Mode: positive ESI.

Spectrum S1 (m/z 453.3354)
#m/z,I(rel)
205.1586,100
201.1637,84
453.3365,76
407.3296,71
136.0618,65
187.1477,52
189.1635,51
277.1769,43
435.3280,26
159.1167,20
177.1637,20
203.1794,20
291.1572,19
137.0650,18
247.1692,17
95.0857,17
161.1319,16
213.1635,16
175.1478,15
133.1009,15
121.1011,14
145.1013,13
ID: Ion formula C30H45O3+; adduct and structure open. Eluted at 317 s.
Fragment ions: m/z 95.0857 C7H11+; m/z 121.1011 C9H13+; m/z 133.1009 C10H13+; m/z 145.1013 C11H13+; m/z 159.1167 C12H15+; m/z 161.1319 C12H17+; m/z 175.1478 C13H19+; m/z 177.1637 C13H21+; m/z 187.1477 C14H19+; m/z 189.1635 C14H21+; m/z 201.1637 C15H21+; m/z 203.1794 C15H23+; m/z 205.1586 C14H21O+; m/z 213.1635 C16H21+; m/z 247.1692 C16H23O2+; m/z 407.3296 C29H43O+ loss of CH2O2; m/z 453.3365 C30H45O3+ (precursor)

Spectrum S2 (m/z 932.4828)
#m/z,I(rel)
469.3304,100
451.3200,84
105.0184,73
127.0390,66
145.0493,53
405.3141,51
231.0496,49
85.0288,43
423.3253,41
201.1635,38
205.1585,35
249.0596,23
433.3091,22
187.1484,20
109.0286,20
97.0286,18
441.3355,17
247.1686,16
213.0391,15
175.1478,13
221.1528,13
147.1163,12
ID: Likely formula C45H70O19 ([M+NH4]+, ion C45H74NO19+). Eluted at 304 s.
Fragment ions: m/z 85.0288 C4H5O2+; m/z 97.0286 C5H5O2+; m/z 105.0184 C3H5O4+; m/z 109.0286 C6H5O2+; m/z 127.0390 C6H7O3+; m/z 145.0493 C6H9O4+; m/z 147.1163 C11H15+; m/z 175.1478 C13H19+; m/z 187.1484 C14H19+; m/z 201.1635 C15H21+; m/z 205.1585 C14H21O+; m/z 213.0391 C9H9O6+; m/z 221.1528 C14H21O2+; m/z 231.0496 C9H11O7+; m/z 247.1686 C16H23O2+; m/z 249.0596 C9H13O8+; m/z 405.3141 C29H41O+; m/z 423.3253 C29H43O2+; m/z 433.3091 C30H41O2+; m/z 441.3355 C29H45O3+; m/z 451.3200 C30H43O3+; m/z 469.3304 C30H45O4+

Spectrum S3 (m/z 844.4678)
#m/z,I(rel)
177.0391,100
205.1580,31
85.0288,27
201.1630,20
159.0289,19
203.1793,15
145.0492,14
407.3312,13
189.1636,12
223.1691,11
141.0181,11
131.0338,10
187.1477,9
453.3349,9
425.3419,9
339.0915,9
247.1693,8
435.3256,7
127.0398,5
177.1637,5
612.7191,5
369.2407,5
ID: Likely formula C42H66O16 ([M+NH4]+, ion C42H70NO16+). Eluted at 317 s.
Fragment ions: m/z 85.0288 C4H5O2+; m/z 131.0338 C5H7O4+; m/z 141.0181 C6H5O4+; m/z 145.0492 C6H9O4+; m/z 159.0289 C6H7O5+; m/z 177.0391 C6H9O6+; m/z 177.1637 C13H21+; m/z 187.1477 C14H19+; m/z 189.1636 C14H21+; m/z 201.1630 C15H21+; m/z 203.1793 C15H23+; m/z 205.1580 C14H21O+; m/z 223.1691 C14H23O2+; m/z 247.1693 C16H23O2+; m/z 339.0915 C12H19O11+; m/z 369.2407 C24H33O3+; m/z 407.3312 C29H43O+; m/z 425.3419 C29H45O2+; m/z 435.3256 C30H43O2+; m/z 453.3349 C30H45O3+

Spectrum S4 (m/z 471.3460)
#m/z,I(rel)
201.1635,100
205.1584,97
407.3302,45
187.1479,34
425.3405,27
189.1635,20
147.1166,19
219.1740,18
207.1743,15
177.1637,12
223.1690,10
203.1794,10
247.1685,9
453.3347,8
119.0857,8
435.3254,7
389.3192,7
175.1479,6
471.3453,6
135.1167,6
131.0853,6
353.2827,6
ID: Ion formula C30H47O4+; adduct and structure open. Eluted at 312 s.
Fragment ions: m/z 119.0857 C9H11+; m/z 131.0853 C10H11+; m/z 135.1167 C10H15+; m/z 147.1166 C11H15+; m/z 175.1479 C13H19+; m/z 177.1637 C13H21+; m/z 187.1479 C14H19+; m/z 189.1635 C14H21+; m/z 201.1635 C15H21+; m/z 203.1794 C15H23+; m/z 205.1584 C14H21O+; m/z 207.1743 C14H23O+; m/z 219.1740 C15H23O+; m/z 223.1690 C14H23O2+; m/z 247.1685 C16H23O2+; m/z 353.2827 C25H37O+ loss of C5H10O3; m/z 389.3192 C29H41+ loss of CH6O4; m/z 407.3302 C29H43O+ loss of CH2O2 + H2O; m/z 425.3405 C29H45O2+ loss of CH2O2; m/z 435.3254 C30H43O2+ loss of 2 H2O; m/z 453.3347 C30H45O3+ loss of H2O; m/z 471.3453 C30H47O4+ (precursor)

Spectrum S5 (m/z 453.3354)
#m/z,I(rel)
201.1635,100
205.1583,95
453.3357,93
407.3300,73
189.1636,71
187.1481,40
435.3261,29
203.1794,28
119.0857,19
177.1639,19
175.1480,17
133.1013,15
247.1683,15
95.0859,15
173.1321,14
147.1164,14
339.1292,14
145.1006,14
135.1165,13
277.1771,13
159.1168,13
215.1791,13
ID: Ion formula C30H45O3+; adduct and structure open. Eluted at 314 s.
Fragment ions: m/z 95.0859 C7H11+; m/z 119.0857 C9H11+; m/z 133.1013 C10H13+; m/z 135.1165 C10H15+; m/z 145.1006 C11H13+; m/z 147.1164 C11H15+; m/z 159.1168 C12H15+; m/z 173.1321 C13H17+; m/z 175.1480 C13H19+; m/z 177.1639 C13H21+; m/z 187.1481 C14H19+; m/z 189.1636 C14H21+; m/z 201.1635 C15H21+; m/z 203.1794 C15H23+; m/z 205.1583 C14H21O+; m/z 215.1791 C16H23+; m/z 247.1683 C16H23O2+; m/z 407.3300 C29H43O+ loss of CH2O2; m/z 435.3261 C30H43O2+ loss of H2O; m/z 453.3357 C30H45O3+ (precursor)

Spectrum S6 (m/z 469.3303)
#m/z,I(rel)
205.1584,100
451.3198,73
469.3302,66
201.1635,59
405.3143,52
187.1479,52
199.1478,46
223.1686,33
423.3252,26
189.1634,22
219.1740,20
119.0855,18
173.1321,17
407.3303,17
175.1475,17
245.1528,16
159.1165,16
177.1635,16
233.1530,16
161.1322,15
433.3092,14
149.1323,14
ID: Ion formula C30H45O4+; adduct and structure open. Eluted at 313 s.
Fragment ions: m/z 119.0855 C9H11+; m/z 149.1323 C11H17+; m/z 159.1165 C12H15+; m/z 161.1322 C12H17+; m/z 173.1321 C13H17+; m/z 175.1475 C13H19+; m/z 177.1635 C13H21+; m/z 187.1479 C14H19+; m/z 189.1634 C14H21+; m/z 199.1478 C15H19+; m/z 201.1635 C15H21+; m/z 205.1584 C14H21O+; m/z 219.1740 C15H23O+; m/z 223.1686 C14H23O2+; m/z 233.1530 C15H21O2+; m/z 245.1528 C16H21O2+; m/z 405.3143 C29H41O+ loss of CH2O2 + H2O; m/z 407.3303 C29H43O+ loss of CH2O3; m/z 423.3252 C29H43O2+ loss of CH2O2; m/z 433.3092 C30H41O2+ loss of 2 H2O; m/z 451.3198 C30H43O3+ loss of H2O; m/z 469.3302 C30H45O4+ (precursor)

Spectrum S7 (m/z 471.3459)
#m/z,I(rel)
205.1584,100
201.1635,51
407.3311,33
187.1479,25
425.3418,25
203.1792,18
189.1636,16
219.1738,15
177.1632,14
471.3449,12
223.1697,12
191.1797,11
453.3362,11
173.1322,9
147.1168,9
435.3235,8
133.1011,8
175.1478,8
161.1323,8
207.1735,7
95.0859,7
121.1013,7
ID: Ion formula C30H47O4+; adduct and structure open. Eluted at 317 s.
Fragment ions: m/z 95.0859 C7H11+; m/z 121.1013 C9H13+; m/z 133.1011 C10H13+; m/z 147.1168 C11H15+; m/z 161.1323 C12H17+; m/z 173.1322 C13H17+; m/z 175.1478 C13H19+; m/z 177.1632 C13H21+; m/z 187.1479 C14H19+; m/z 189.1636 C14H21+; m/z 191.1797 C14H23+; m/z 201.1635 C15H21+; m/z 203.1792 C15H23+; m/z 205.1584 C14H21O+; m/z 207.1735 C14H23O+; m/z 219.1738 C15H23O+; m/z 223.1697 C14H23O2+; m/z 407.3311 C29H43O+ loss of CH2O2 + H2O; m/z 425.3418 C29H45O2+ loss of CH2O2; m/z 435.3235 C30H43O2+ loss of 2 H2O; m/z 453.3362 C30H45O3+ loss of H2O; m/z 471.3449 C30H47O4+ (precursor)

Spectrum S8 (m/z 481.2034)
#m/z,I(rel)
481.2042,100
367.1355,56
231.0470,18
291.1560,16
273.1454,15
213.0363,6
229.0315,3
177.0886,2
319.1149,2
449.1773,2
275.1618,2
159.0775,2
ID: Likely formula C22H34O10 ([M+Na]+, ion C22H34NaO10+). Eluted at 316 s.
Fragment ions: m/z 177.0886 C9H14NaO2+; m/z 213.0363 C7H10NaO6+; m/z 229.0315 C7H10NaO7+; m/z 231.0470 C7H12NaO7+; m/z 273.1454 C15H22NaO3+; m/z 291.1560 C15H24NaO4+ loss of C7H10O6; m/z 319.1149 C15H20NaO6+ loss of C7H14O4; m/z 367.1355 C16H24NaO8+ loss of C6H10O2; m/z 481.2042 C22H34NaO10+ (precursor)

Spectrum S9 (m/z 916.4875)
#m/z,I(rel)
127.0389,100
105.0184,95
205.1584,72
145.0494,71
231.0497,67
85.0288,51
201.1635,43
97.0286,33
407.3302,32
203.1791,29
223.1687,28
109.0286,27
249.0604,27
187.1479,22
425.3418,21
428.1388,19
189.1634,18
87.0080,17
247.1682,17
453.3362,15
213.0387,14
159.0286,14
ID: Likely formula C45H70O18 ([M+NH4]+, ion C45H74NO18+). Eluted at 316 s.
Fragment ions: m/z 85.0288 C4H5O2+; m/z 87.0080 C3H3O3+; m/z 97.0286 C5H5O2+; m/z 105.0184 C3H5O4+; m/z 109.0286 C6H5O2+; m/z 127.0389 C6H7O3+; m/z 145.0494 C6H9O4+; m/z 159.0286 C6H7O5+; m/z 187.1479 C14H19+; m/z 189.1634 C14H21+; m/z 201.1635 C15H21+; m/z 203.1791 C15H23+; m/z 205.1584 C14H21O+; m/z 213.0387 C9H9O6+; m/z 223.1687 C14H23O2+; m/z 231.0497 C9H11O7+; m/z 247.1682 C16H23O2+; m/z 249.0604 C9H13O8+; m/z 407.3302 C29H43O+; m/z 425.3418 C29H45O2+; m/z 428.1388 C15H26NO13+; m/z 453.3362 C30H45O3+

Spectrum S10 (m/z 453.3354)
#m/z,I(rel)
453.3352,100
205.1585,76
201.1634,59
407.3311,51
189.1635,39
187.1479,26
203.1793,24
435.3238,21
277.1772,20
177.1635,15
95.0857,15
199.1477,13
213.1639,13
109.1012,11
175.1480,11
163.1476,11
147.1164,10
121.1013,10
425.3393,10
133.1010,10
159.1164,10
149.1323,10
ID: Ion formula C30H45O3+; adduct and structure open. Eluted at 309 s.
Fragment ions: m/z 95.0857 C7H11+; m/z 109.1012 C8H13+; m/z 121.1013 C9H13+; m/z 133.1010 C10H13+; m/z 147.1164 C11H15+; m/z 149.1323 C11H17+; m/z 159.1164 C12H15+; m/z 163.1476 C12H19+; m/z 175.1480 C13H19+; m/z 177.1635 C13H21+; m/z 187.1479 C14H19+; m/z 189.1635 C14H21+; m/z 199.1477 C15H19+; m/z 201.1634 C15H21+; m/z 203.1793 C15H23+; m/z 205.1585 C14H21O+; m/z 213.1639 C16H21+; m/z 407.3311 C29H43O+ loss of CH2O2; m/z 425.3393 C29H45O2+ loss of CO; m/z 435.3238 C30H43O2+ loss of H2O; m/z 453.3352 C30H45O3+ (precursor)

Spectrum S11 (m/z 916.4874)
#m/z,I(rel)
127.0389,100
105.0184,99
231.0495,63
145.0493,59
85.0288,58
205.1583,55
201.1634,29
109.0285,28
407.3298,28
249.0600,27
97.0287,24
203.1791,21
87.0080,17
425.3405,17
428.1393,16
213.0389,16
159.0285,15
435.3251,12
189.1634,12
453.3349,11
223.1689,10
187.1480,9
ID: Likely formula C45H70O18 ([M+NH4]+, ion C45H74NO18+). Eluted at 314 s.
Fragment ions: m/z 85.0288 C4H5O2+; m/z 87.0080 C3H3O3+; m/z 97.0287 C5H5O2+; m/z 105.0184 C3H5O4+; m/z 109.0285 C6H5O2+; m/z 127.0389 C6H7O3+; m/z 145.0493 C6H9O4+; m/z 159.0285 C6H7O5+; m/z 187.1480 C14H19+; m/z 189.1634 C14H21+; m/z 201.1634 C15H21+; m/z 203.1791 C15H23+; m/z 205.1583 C14H21O+; m/z 213.0389 C9H9O6+; m/z 223.1689 C14H23O2+; m/z 231.0495 C9H11O7+; m/z 249.0600 C9H13O8+; m/z 407.3298 C29H43O+; m/z 425.3405 C29H45O2+; m/z 428.1393 C15H26NO13+; m/z 435.3251 C30H43O2+; m/z 453.3349 C30H45O3+

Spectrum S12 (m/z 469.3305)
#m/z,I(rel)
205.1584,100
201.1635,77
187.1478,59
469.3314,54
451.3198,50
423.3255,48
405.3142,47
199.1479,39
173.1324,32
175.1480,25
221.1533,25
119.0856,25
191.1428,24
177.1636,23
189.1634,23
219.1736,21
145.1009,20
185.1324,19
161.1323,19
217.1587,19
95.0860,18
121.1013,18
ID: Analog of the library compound (C=C(C)C1CCC2(C(=O)O)CCC3(C)C(CCC4C5(C)CCC(=O)C(C)(C)C5C(O)CC43C)C12); mass difference -2.0157, -H2. Formula C30H44O4, [M+H]+. The scaffold is a hypothesis. Eluted at 309 s.
Fragment ions: m/z 95.0860 C7H11+; m/z 119.0856 C9H11+; m/z 121.1013 C9H13+; m/z 145.1009 C11H13+; m/z 161.1323 C12H17+; m/z 173.1324 C13H17+; m/z 175.1480 C13H19+; m/z 177.1636 C13H21+; m/z 185.1324 C14H17+; m/z 187.1478 C14H19+; m/z 189.1634 C14H21+; m/z 191.1428 C13H19O+; m/z 199.1479 C15H19+; m/z 201.1635 C15H21+; m/z 205.1584 C14H21O+; m/z 217.1587 C15H21O+; m/z 219.1736 C15H23O+; m/z 405.3142 C29H41O+ loss of CH2O2 + H2O; m/z 451.3198 C30H43O3+ loss of H2O; m/z 469.3314 C30H45O4+ (precursor)

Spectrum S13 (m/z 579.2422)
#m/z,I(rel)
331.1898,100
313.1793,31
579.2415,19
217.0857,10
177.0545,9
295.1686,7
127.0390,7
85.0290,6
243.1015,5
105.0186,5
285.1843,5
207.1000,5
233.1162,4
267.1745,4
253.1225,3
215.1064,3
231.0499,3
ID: Likely formula C29H38O12 ([M+H]+, ion C29H39O12+). Likely class: Prenol lipids. Eluted at 316 s.
Fragment ions: m/z 85.0290 C4H5O2+; m/z 105.0186 C3H5O4+; m/z 127.0390 C6H7O3+; m/z 177.0545 C10H9O3+; m/z 217.0857 C13H13O3+; m/z 243.1015 C15H15O3+; m/z 285.1843 C19H25O2+; m/z 295.1686 C20H23O2+; m/z 313.1793 C20H25O3+; m/z 331.1898 C20H27O4+; m/z 579.2415 C29H39O12+ (precursor)

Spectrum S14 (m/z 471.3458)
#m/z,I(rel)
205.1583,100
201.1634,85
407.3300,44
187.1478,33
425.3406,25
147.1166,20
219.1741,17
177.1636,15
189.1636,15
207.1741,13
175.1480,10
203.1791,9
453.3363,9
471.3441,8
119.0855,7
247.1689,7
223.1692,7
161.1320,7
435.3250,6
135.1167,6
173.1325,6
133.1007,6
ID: Ion formula C30H47O4+; adduct and structure open. Eluted at 313 s.
Fragment ions: m/z 119.0855 C9H11+; m/z 133.1007 C10H13+; m/z 135.1167 C10H15+; m/z 147.1166 C11H15+; m/z 161.1320 C12H17+; m/z 173.1325 C13H17+; m/z 175.1480 C13H19+; m/z 177.1636 C13H21+; m/z 187.1478 C14H19+; m/z 189.1636 C14H21+; m/z 201.1634 C15H21+; m/z 203.1791 C15H23+; m/z 205.1583 C14H21O+; m/z 207.1741 C14H23O+; m/z 219.1741 C15H23O+; m/z 223.1692 C14H23O2+; m/z 247.1689 C16H23O2+; m/z 407.3300 C29H43O+ loss of CH2O2 + H2O; m/z 425.3406 C29H45O2+ loss of CH2O2; m/z 435.3250 C30H43O2+ loss of 2 H2O; m/z 453.3363 C30H45O3+ loss of H2O; m/z 471.3441 C30H47O4+ (precursor)

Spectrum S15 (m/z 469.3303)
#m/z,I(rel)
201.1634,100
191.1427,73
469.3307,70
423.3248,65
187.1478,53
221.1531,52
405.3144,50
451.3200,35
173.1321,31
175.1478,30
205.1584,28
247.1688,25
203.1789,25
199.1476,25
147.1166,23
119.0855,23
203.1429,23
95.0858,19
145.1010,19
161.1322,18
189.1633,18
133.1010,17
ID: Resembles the [M+H]+ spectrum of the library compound (C=C(C)C1CCC2(C(=O)O)CCC3(C)C(CCC4C5(C)CCC(=O)C(C)(C)C5C(O)CC43C)C12, m/z 471.3469); the precursor differs by -H2. Likely C30H44O4, observed as [M+H]+. The formula is firmer than the structure. Eluted at 307 s.
Fragment ions: m/z 95.0858 C7H11+; m/z 119.0855 C9H11+; m/z 133.1010 C10H13+; m/z 145.1010 C11H13+; m/z 147.1166 C11H15+; m/z 161.1322 C12H17+; m/z 173.1321 C13H17+; m/z 175.1478 C13H19+; m/z 187.1478 C14H19+; m/z 189.1633 C14H21+; m/z 191.1427 C13H19O+; m/z 199.1476 C15H19+; m/z 201.1634 C15H21+; m/z 203.1429 C14H19O+; m/z 203.1789 C15H23+; m/z 205.1584 C14H21O+; m/z 405.3144 C29H41O+ loss of CH2O2 + H2O; m/z 451.3200 C30H43O3+ loss of H2O; m/z 469.3307 C30H45O4+ (precursor)

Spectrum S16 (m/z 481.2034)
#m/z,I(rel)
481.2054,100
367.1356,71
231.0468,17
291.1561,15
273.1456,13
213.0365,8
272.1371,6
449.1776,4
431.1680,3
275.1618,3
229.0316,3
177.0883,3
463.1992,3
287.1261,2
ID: Likely formula C22H34O10 ([M+Na]+, ion C22H34NaO10+). Eluted at 317 s.
Fragment ions: m/z 213.0365 C7H10NaO6+; m/z 229.0316 C7H10NaO7+; m/z 231.0468 C7H12NaO7+; m/z 273.1456 C15H22NaO3+; m/z 275.1618 C15H24NaO3+; m/z 291.1561 C15H24NaO4+ loss of C7H10O6; m/z 367.1356 C16H24NaO8+ loss of C6H10O2; m/z 449.1776 C21H30NaO9+ loss of CH4O; m/z 481.2054 C22H34NaO10+ (precursor)

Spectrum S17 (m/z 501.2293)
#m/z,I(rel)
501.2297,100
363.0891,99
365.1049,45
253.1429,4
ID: Likely formula C22H38O11 ([M+Na]+, ion C22H38NaO11+). Eluted at 308 s.
Possible structures for C22H38O11 [M+Na]+ (probability): C=CC(C)(CCC=C(C)C)OC1OC(COC2OC(CO)C(O)C(O)C2O)C(O)C(O)C1O (in silico) (15%); C=CC(C)(CCC=C(C)C)OC1OC(CO)C(OC2OC(CO)C(O)C(O)C2O)C(O)C1O (7%); Jasminoside N, CC(C)=CCCC(C)=CCOC1OC(COC2OC(CO)C(O)C(O)C2O)C(O)C(O)C1O (5%); other (73%)
Fragment ions: m/z 253.1429 C14H21O4+; m/z 363.0891 C12H20NaO11+ loss of C10H18; m/z 365.1049 C12H22NaO11+ loss of C10H16; m/z 501.2297 C22H38NaO11+ (precursor)

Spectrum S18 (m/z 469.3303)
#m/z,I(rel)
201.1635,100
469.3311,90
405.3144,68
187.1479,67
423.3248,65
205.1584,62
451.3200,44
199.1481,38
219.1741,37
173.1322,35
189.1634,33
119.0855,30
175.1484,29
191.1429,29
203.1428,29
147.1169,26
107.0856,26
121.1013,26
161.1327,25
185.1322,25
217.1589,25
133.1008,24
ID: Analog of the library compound (C=C(C)C1CCC2(C(=O)O)CCC3(C)C(CCC4C5(C)CCC(=O)C(C)(C)C5C(O)CC43C)C12); mass difference -2.0157, -H2. Likely C30H44O4, observed as [M+H]+. Treat the relationship as a lead only. Eluted at 315 s.
Fragment ions: m/z 107.0856 C8H11+; m/z 119.0855 C9H11+; m/z 121.1013 C9H13+; m/z 133.1008 C10H13+; m/z 147.1169 C11H15+; m/z 161.1327 C12H17+; m/z 173.1322 C13H17+; m/z 175.1484 C13H19+; m/z 185.1322 C14H17+; m/z 187.1479 C14H19+; m/z 189.1634 C14H21+; m/z 191.1429 C13H19O+; m/z 199.1481 C15H19+; m/z 201.1635 C15H21+; m/z 203.1428 C14H19O+; m/z 205.1584 C14H21O+; m/z 217.1589 C15H21O+; m/z 219.1741 C15H23O+; m/z 405.3144 C29H41O+ loss of CH2O2 + H2O; m/z 451.3200 C30H43O3+ loss of H2O; m/z 469.3311 C30H45O4+ (precursor)

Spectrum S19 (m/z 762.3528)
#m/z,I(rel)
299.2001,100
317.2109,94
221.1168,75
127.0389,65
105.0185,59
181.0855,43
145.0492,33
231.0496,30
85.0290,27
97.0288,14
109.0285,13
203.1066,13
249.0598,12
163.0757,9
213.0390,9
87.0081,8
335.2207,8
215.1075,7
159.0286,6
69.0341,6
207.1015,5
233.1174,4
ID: Likely formula C35H52O17 ([M+NH4]+, ion C35H56NO17+). Eluted at 309 s.
Fragment ions: m/z 69.0341 C4H5O+; m/z 85.0290 C4H5O2+; m/z 87.0081 C3H3O3+; m/z 97.0288 C5H5O2+; m/z 105.0185 C3H5O4+; m/z 109.0285 C6H5O2+; m/z 127.0389 C6H7O3+; m/z 145.0492 C6H9O4+; m/z 159.0286 C6H7O5+; m/z 163.0757 C10H11O2+; m/z 181.0855 C10H13O3+; m/z 203.1066 C13H15O2+; m/z 207.1015 C12H15O3+; m/z 213.0390 C9H9O6+; m/z 221.1168 C13H17O3+; m/z 231.0496 C9H11O7+; m/z 249.0598 C9H13O8+; m/z 299.2001 C20H27O2+; m/z 317.2109 C20H29O3+; m/z 335.2207 C20H31O4+

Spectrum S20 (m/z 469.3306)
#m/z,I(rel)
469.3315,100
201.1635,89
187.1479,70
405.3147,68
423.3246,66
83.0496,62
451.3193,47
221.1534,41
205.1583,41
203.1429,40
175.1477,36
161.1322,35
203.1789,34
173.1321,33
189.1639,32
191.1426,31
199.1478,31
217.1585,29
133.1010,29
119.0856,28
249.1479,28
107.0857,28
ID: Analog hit: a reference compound | C=C(C)C1CCC2(C(=O)O)CCC3(C)C(CCC4C5(C)CCC(=O)C(C)(C)C5C(O)CC43C)C12 | [M+H]+ | delta -2.0157 | -H2. Ion C30H45O4+, neutral C30H44O4. The scaffold is a hypothesis. Eluted at 305 s.
Fragment ions: m/z 107.0857 C8H11+; m/z 119.0856 C9H11+; m/z 133.1010 C10H13+; m/z 161.1322 C12H17+; m/z 173.1321 C13H17+; m/z 175.1477 C13H19+; m/z 187.1479 C14H19+; m/z 189.1639 C14H21+; m/z 191.1426 C13H19O+; m/z 199.1478 C15H19+; m/z 201.1635 C15H21+; m/z 203.1429 C14H19O+; m/z 203.1789 C15H23+; m/z 205.1583 C14H21O+; m/z 217.1585 C15H21O+; m/z 405.3147 C29H41O+ loss of CH2O2 + H2O; m/z 451.3193 C30H43O3+ loss of H2O; m/z 469.3315 C30H45O4+ (precursor)

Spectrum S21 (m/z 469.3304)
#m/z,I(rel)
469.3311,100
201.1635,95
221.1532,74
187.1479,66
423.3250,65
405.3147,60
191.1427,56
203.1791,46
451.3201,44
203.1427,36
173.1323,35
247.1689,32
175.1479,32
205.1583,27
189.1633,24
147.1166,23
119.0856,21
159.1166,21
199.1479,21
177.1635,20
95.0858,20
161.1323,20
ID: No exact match. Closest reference: Asiatic Acid, CC1CCC2(C(=O)O)CCC3(C)C(=CCC4C5(C)CC(O)C(O)C(C)(CO)C5CCC43C)C2C1C ([M+H-H2O]+ 471.3469), shifted by -2.0157 (-H2). Ion formula C30H45O4+. The formula is firmer than the structure. Eluted at 306 s.
Fragment ions: m/z 95.0858 C7H11+; m/z 119.0856 C9H11+; m/z 147.1166 C11H15+; m/z 159.1166 C12H15+; m/z 161.1323 C12H17+; m/z 173.1323 C13H17+; m/z 175.1479 C13H19+; m/z 177.1635 C13H21+; m/z 187.1479 C14H19+; m/z 189.1633 C14H21+; m/z 191.1427 C13H19O+; m/z 199.1479 C15H19+; m/z 201.1635 C15H21+; m/z 203.1427 C14H19O+; m/z 203.1791 C15H23+; m/z 205.1583 C14H21O+; m/z 247.1689 C16H23O2+; m/z 405.3147 C29H41O+ loss of CH2O2 + H2O; m/z 423.3250 C29H43O2+ loss of CH2O2; m/z 451.3201 C30H43O3+ loss of H2O; m/z 469.3311 C30H45O4+ (precursor)

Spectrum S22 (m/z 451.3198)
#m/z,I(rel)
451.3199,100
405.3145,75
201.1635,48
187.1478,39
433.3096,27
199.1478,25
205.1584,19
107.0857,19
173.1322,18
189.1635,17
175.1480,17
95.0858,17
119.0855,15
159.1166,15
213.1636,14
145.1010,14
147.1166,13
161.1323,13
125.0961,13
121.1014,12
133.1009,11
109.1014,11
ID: Ion formula C30H43O3+; adduct and structure open. Likely class: Prenol lipids. Eluted at 304 s.
Fragment ions: m/z 95.0858 C7H11+; m/z 107.0857 C8H11+; m/z 109.1014 C8H13+; m/z 119.0855 C9H11+; m/z 121.1014 C9H13+; m/z 125.0961 C8H13O+; m/z 133.1009 C10H13+; m/z 145.1010 C11H13+; m/z 147.1166 C11H15+; m/z 159.1166 C12H15+; m/z 161.1323 C12H17+; m/z 173.1322 C13H17+; m/z 175.1480 C13H19+; m/z 187.1478 C14H19+; m/z 189.1635 C14H21+; m/z 199.1478 C15H19+; m/z 201.1635 C15H21+; m/z 205.1584 C14H21O+; m/z 213.1636 C16H21+; m/z 405.3145 C29H41O+ loss of CH2O2; m/z 433.3096 C30H41O2+ loss of H2O; m/z 451.3199 C30H43O3+ (precursor)

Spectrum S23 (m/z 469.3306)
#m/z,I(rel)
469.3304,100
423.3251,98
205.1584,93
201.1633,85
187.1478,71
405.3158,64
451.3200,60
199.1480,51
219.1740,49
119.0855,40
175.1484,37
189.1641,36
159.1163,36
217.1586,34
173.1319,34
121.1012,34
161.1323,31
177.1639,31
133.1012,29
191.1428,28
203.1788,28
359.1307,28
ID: Ion formula C30H45O4+; adduct and structure open. Eluted at 310 s.
Fragment ions: m/z 119.0855 C9H11+; m/z 121.1012 C9H13+; m/z 133.1012 C10H13+; m/z 159.1163 C12H15+; m/z 161.1323 C12H17+; m/z 173.1319 C13H17+; m/z 175.1484 C13H19+; m/z 177.1639 C13H21+; m/z 187.1478 C14H19+; m/z 189.1641 C14H21+; m/z 191.1428 C13H19O+; m/z 199.1480 C15H19+; m/z 201.1633 C15H21+; m/z 203.1788 C15H23+; m/z 205.1584 C14H21O+; m/z 217.1586 C15H21O+; m/z 219.1740 C15H23O+; m/z 405.3158 C29H41O+ loss of CH2O2 + H2O; m/z 423.3251 C29H43O2+ loss of CH2O2; m/z 451.3200 C30H43O3+ loss of H2O; m/z 469.3304 C30H45O4+ (precursor)

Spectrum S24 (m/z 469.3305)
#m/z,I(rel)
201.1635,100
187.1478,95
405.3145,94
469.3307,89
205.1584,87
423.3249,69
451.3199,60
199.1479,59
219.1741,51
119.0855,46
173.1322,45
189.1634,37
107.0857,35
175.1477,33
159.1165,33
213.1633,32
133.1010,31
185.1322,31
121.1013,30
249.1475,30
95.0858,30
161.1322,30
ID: Level 3: related to the [M+H-H2O]+ ion of Asiatic Acid, CC1CCC2(C(=O)O)CCC3(C)C(=CCC4C5(C)CC(O)C(O)C(C)(CO)C5CCC43C)C2C1C, with -H2 (-2.0157 Da). Ion formula C30H45O4+. The link is tentative. Eluted at 314 s.
Fragment ions: m/z 95.0858 C7H11+; m/z 107.0857 C8H11+; m/z 119.0855 C9H11+; m/z 121.1013 C9H13+; m/z 133.1010 C10H13+; m/z 159.1165 C12H15+; m/z 161.1322 C12H17+; m/z 173.1322 C13H17+; m/z 175.1477 C13H19+; m/z 185.1322 C14H17+; m/z 187.1478 C14H19+; m/z 189.1634 C14H21+; m/z 199.1479 C15H19+; m/z 201.1635 C15H21+; m/z 205.1584 C14H21O+; m/z 213.1633 C16H21+; m/z 219.1741 C15H23O+; m/z 405.3145 C29H41O+ loss of CH2O2 + H2O; m/z 423.3249 C29H43O2+ loss of CH2O2; m/z 451.3199 C30H43O3+ loss of H2O; m/z 469.3307 C30H45O4+ (precursor)

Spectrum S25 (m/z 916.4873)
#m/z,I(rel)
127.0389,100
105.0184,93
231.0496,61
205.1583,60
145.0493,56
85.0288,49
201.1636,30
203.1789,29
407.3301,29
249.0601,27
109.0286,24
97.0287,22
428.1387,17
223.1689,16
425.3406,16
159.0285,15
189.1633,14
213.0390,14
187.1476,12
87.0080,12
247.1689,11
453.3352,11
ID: Likely formula C45H70O18 ([M+NH4]+, ion C45H74NO18+). Eluted at 315 s.
Fragment ions: m/z 85.0288 C4H5O2+; m/z 87.0080 C3H3O3+; m/z 97.0287 C5H5O2+; m/z 105.0184 C3H5O4+; m/z 109.0286 C6H5O2+; m/z 127.0389 C6H7O3+; m/z 145.0493 C6H9O4+; m/z 159.0285 C6H7O5+; m/z 187.1476 C14H19+; m/z 189.1633 C14H21+; m/z 201.1636 C15H21+; m/z 203.1789 C15H23+; m/z 205.1583 C14H21O+; m/z 213.0390 C9H9O6+; m/z 223.1689 C14H23O2+; m/z 231.0496 C9H11O7+; m/z 247.1689 C16H23O2+; m/z 249.0601 C9H13O8+; m/z 407.3301 C29H43O+; m/z 425.3406 C29H45O2+; m/z 428.1387 C15H26NO13+; m/z 453.3352 C30H45O3+

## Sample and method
Source: Thymus praecox
MS platform: Orbitrap Fusion
Material: stem
Setting: botanical garden, adult live plants
Project: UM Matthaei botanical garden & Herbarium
